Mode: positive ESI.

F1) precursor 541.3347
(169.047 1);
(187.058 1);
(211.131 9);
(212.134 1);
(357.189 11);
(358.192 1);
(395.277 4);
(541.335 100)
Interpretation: Ion C27H50NaO9+, likely [M+Na]+ of C27H50O9; structure open. Likely class: Fatty Acyls. Elutes at 475 s.
Assigned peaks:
- m/z 169.047 C6H10NaO4+
- m/z 187.058 C6H12NaO5+
- m/z 211.131 C10H20NaO3+
- m/z 357.189 C16H30NaO7+ loss of C11H20O2
- m/z 395.277 C21H40NaO5+ loss of C6H10O4
- m/z 541.335 C27H50NaO9+ (precursor)
Structure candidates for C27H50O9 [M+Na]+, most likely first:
- CCCCCCCCC(CC(=O)O)OC(=O)CC(CCCCCCC)OC1OC(C)C(O)C(O)C1O (in silico) (14%)
- CCCCCCCC(CC(=O)OC)OC(=O)CC(CCCCCCC)OC1OC(C)C(O)C(O)C1O (in silico) (5%)
- not listed (81%)

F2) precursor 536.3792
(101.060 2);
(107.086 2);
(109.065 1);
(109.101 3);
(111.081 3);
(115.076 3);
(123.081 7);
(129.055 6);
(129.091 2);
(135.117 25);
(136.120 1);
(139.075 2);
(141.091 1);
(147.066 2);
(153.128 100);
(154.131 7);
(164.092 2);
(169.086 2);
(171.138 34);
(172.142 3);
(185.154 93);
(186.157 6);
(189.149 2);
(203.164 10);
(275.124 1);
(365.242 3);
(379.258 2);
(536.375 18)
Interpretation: Ion C27H54NO9+, likely [M+NH4]+ of C27H50O9; structure open. Elutes at 481 s.
Assigned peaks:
- m/z 123.081 C8H11O+
- m/z 129.055 C6H9O3+
- m/z 135.117 C10H15+
- m/z 153.128 C10H17O+
- m/z 171.138 C10H19O2+
- m/z 185.154 C11H21O2+
- m/z 203.164 C11H23O3+
- m/z 536.375 C27H54NO9+ (precursor)

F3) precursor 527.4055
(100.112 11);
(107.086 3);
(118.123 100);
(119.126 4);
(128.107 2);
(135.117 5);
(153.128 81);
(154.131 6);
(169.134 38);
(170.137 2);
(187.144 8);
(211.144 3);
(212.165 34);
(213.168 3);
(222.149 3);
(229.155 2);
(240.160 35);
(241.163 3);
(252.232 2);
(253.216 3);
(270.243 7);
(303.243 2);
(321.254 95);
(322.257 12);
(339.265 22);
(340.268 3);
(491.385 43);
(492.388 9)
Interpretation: Ion C29H55N2O6+, likely [M+H]+ of C29H54N2O6; structure open. Elutes at 491 s.
Assigned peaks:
- m/z 100.112 C6H14N+
- m/z 118.123 C6H16NO+
- m/z 135.117 C10H15+
- m/z 153.128 C10H17O+
- m/z 169.134 C9H17N2O+
- m/z 187.144 C9H19N2O2+
- m/z 212.165 C12H22NO2+
- m/z 240.160 C13H22NO3+
- m/z 270.243 C16H32NO2+
- m/z 321.254 C19H33N2O2+
- m/z 339.265 C19H35N2O3+ loss of C10H20O3
- m/z 491.385 C29H51N2O4+ loss of 2 H2O

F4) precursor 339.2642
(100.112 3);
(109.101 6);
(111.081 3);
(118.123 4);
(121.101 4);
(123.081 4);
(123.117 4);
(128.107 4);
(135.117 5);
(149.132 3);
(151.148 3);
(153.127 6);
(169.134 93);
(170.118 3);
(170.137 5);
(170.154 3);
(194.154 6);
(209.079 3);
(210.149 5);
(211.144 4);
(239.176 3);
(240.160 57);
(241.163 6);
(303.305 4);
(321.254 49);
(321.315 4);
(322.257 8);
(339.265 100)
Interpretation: Ion formula C19H35N2O3+; adduct and structure open. Co-elutes with F3, which gives this ion as a fragment: possibly formed in the source. Elutes at 491 s.
Assigned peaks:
- m/z 109.101 C8H13+
- m/z 118.123 C6H16NO+
- m/z 121.101 C9H13+
- m/z 123.117 C9H15+
- m/z 135.117 C10H15+
- m/z 153.127 C10H17O+ loss of C9H18N2O2
- m/z 169.134 C9H17N2O+ loss of C10H18O2
- m/z 194.154 C12H20NO+ loss of C7H15NO2
- m/z 210.149 C12H20NO2+ loss of C7H15NO
- m/z 211.144 C11H19N2O2+ loss of C8H16O
- m/z 240.160 C13H22NO3+ loss of C6H13N
- m/z 321.254 C19H33N2O2+ loss of H2O
- m/z 339.265 C19H35N2O3+ (precursor)

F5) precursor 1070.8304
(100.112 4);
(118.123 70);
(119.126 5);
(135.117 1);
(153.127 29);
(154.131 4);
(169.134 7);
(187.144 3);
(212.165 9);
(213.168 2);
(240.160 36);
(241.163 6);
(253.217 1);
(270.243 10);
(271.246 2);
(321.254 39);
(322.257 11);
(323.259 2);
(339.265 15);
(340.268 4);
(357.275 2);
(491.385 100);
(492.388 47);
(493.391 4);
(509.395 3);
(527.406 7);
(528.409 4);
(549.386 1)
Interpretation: Ion C58H112N5O12+, likely [2M+NH4]+ of C29H54N2O6; structure open. This ion alone may not settle the call. Elutes at 491 s.
Assigned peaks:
- m/z 118.123 C6H16NO+
- m/z 153.127 C10H17O+
- m/z 169.134 C9H17N2O+
- m/z 212.165 C12H22NO2+
- m/z 240.160 C13H22NO3+
- m/z 270.243 C16H32NO2+
- m/z 321.254 C19H33N2O2+
- m/z 339.265 C19H35N2O3+
- m/z 491.385 C29H51N2O4+

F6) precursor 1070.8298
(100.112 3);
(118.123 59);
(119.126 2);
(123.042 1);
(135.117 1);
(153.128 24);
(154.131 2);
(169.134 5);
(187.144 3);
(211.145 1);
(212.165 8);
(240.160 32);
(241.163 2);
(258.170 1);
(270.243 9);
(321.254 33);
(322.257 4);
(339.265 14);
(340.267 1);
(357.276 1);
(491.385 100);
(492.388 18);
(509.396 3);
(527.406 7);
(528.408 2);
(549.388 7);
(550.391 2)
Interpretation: Ion C58H112N5O12+, likely [2M+NH4]+ of C29H54N2O6; structure open. This ion alone may not settle the call. Elutes at 492 s.
Assigned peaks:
- m/z 118.123 C6H16NO+
- m/z 153.128 C10H17O+
- m/z 169.134 C9H17N2O+
- m/z 212.165 C12H22NO2+
- m/z 240.160 C13H22NO3+
- m/z 270.243 C16H32NO2+
- m/z 321.254 C19H33N2O2+
- m/z 339.265 C19H35N2O3+
- m/z 491.385 C29H51N2O4+

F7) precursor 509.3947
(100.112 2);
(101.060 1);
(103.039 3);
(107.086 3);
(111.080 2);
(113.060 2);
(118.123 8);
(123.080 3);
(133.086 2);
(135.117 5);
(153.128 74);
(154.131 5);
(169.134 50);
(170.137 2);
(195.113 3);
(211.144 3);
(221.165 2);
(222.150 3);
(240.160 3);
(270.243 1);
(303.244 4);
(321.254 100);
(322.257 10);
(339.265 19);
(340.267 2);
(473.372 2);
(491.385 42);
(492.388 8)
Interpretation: Ion formula C29H53N2O5+; adduct and structure open. Elutes at 493 s.
Assigned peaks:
- m/z 118.123 C6H16NO+
- m/z 135.117 C10H15+
- m/z 153.128 C10H17O+
- m/z 169.134 C9H17N2O+
- m/z 321.254 C19H33N2O2+ loss of C10H20O3
- m/z 339.265 C19H35N2O3+ loss of C10H18O2
- m/z 491.385 C29H51N2O4+ loss of H2O

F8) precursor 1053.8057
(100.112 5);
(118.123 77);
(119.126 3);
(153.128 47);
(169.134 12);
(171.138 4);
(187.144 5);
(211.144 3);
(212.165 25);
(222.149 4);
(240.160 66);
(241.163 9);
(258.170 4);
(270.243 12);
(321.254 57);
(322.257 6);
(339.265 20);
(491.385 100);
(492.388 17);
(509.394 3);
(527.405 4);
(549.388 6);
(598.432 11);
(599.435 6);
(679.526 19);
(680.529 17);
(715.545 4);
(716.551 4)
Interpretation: Ion formula C58H109N4O12+; adduct and structure open. Elutes at 494 s.
Assigned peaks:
- m/z 100.112 C6H14N+
- m/z 118.123 C6H16NO+
- m/z 153.128 C10H17O+
- m/z 169.134 C9H17N2O+
- m/z 187.144 C9H19N2O2+
- m/z 212.165 C12H22NO2+
- m/z 240.160 C13H22NO3+
- m/z 258.170 C13H24NO4+
- m/z 270.243 C16H32NO2+
- m/z 321.254 C19H33N2O2+
- m/z 339.265 C19H35N2O3+
- m/z 491.385 C29H51N2O4+
- m/z 598.432 C33H60NO8+
- m/z 679.526 C39H71N2O7+
- m/z 680.529 C36H74NO10+

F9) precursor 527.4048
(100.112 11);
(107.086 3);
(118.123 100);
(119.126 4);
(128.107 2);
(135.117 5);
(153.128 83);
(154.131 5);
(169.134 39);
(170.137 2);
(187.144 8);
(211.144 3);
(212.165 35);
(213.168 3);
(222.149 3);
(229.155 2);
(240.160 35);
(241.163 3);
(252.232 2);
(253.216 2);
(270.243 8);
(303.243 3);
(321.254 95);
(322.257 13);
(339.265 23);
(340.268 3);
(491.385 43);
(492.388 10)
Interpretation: Ion C29H55N2O6+, likely [M+H]+ of C29H54N2O6; structure open. Elutes at 496 s.
Assigned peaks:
- m/z 100.112 C6H14N+
- m/z 118.123 C6H16NO+
- m/z 135.117 C10H15+
- m/z 153.128 C10H17O+
- m/z 169.134 C9H17N2O+
- m/z 187.144 C9H19N2O2+
- m/z 212.165 C12H22NO2+
- m/z 240.160 C13H22NO3+
- m/z 270.243 C16H32NO2+
- m/z 321.254 C19H33N2O2+
- m/z 339.265 C19H35N2O3+ loss of C10H20O3
- m/z 491.385 C29H51N2O4+ loss of 2 H2O

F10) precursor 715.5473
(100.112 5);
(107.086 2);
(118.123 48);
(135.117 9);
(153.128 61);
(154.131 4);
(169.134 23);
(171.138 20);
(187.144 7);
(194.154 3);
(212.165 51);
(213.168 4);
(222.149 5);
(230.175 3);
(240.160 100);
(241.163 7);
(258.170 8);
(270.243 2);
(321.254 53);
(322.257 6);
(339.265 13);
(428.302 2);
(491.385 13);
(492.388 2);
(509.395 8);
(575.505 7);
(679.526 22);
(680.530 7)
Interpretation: Ion C39H75N2O9+, likely [M+H]+ of C39H74N2O9; structure open. Elutes at 501 s.
Assigned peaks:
- m/z 100.112 C6H14N+
- m/z 118.123 C6H16NO+
- m/z 135.117 C10H15+
- m/z 153.128 C10H17O+
- m/z 169.134 C9H17N2O+
- m/z 171.138 C10H19O2+
- m/z 187.144 C9H19N2O2+
- m/z 212.165 C12H22NO2+
- m/z 222.149 C13H20NO2+
- m/z 240.160 C13H22NO3+
- m/z 258.170 C13H24NO4+
- m/z 321.254 C19H33N2O2+
- m/z 339.265 C19H35N2O3+
- m/z 509.395 C29H53N2O5+
- m/z 575.505 C37H67O4+ loss of C2H8N2O5
- m/z 679.526 C39H71N2O7+ loss of 2 H2O

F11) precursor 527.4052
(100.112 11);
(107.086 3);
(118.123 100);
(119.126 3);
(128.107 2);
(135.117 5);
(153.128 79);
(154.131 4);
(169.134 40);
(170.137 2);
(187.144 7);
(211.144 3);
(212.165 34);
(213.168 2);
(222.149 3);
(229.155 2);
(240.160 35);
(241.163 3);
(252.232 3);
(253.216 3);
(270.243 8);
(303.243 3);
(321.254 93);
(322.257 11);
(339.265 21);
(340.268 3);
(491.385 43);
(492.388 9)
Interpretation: Ion C29H55N2O6+, likely [M+H]+ of C29H54N2O6; structure open. Elutes at 501 s.
Assigned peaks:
- m/z 100.112 C6H14N+
- m/z 118.123 C6H16NO+
- m/z 135.117 C10H15+
- m/z 153.128 C10H17O+
- m/z 169.134 C9H17N2O+
- m/z 187.144 C9H19N2O2+
- m/z 212.165 C12H22NO2+
- m/z 240.160 C13H22NO3+
- m/z 270.243 C16H32NO2+
- m/z 321.254 C19H33N2O2+
- m/z 339.265 C19H35N2O3+ loss of C10H20O3
- m/z 491.385 C29H51N2O4+ loss of 2 H2O

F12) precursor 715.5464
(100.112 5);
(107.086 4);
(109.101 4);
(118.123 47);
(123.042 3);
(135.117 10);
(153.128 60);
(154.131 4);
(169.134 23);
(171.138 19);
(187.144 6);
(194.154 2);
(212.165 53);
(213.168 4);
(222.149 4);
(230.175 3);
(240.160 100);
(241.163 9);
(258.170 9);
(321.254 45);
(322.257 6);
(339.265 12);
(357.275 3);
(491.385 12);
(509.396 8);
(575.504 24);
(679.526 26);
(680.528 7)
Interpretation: Ion C39H75N2O9+, likely [M+H]+ of C39H74N2O9; structure open. Elutes at 506 s.
Assigned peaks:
- m/z 100.112 C6H14N+
- m/z 107.086 C8H11+
- m/z 118.123 C6H16NO+
- m/z 135.117 C10H15+
- m/z 153.128 C10H17O+
- m/z 169.134 C9H17N2O+
- m/z 171.138 C10H19O2+
- m/z 187.144 C9H19N2O2+
- m/z 212.165 C12H22NO2+
- m/z 222.149 C13H20NO2+
- m/z 240.160 C13H22NO3+
- m/z 258.170 C13H24NO4+
- m/z 321.254 C19H33N2O2+
- m/z 339.265 C19H35N2O3+
- m/z 509.396 C29H53N2O5+
- m/z 575.504 C37H67O4+ loss of C2H8N2O5
- m/z 679.526 C39H71N2O7+ loss of 2 H2O

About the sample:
Source: Lysinibacillus sp. BK089
Mass spectrometer: Q Exactive
Study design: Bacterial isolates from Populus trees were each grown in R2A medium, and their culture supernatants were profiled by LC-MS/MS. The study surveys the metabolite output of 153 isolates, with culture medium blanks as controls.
This injection: material: culture supernatant; strain: Lysinibacillus sp. BK089; medium: R2A; method: C18 reverse phase, positive mode, Q Exactive; extract: methanol-water (1:1)
Project: Populus trees 153 microbial isolates
Tags: Populus tree, Plant-microbiome
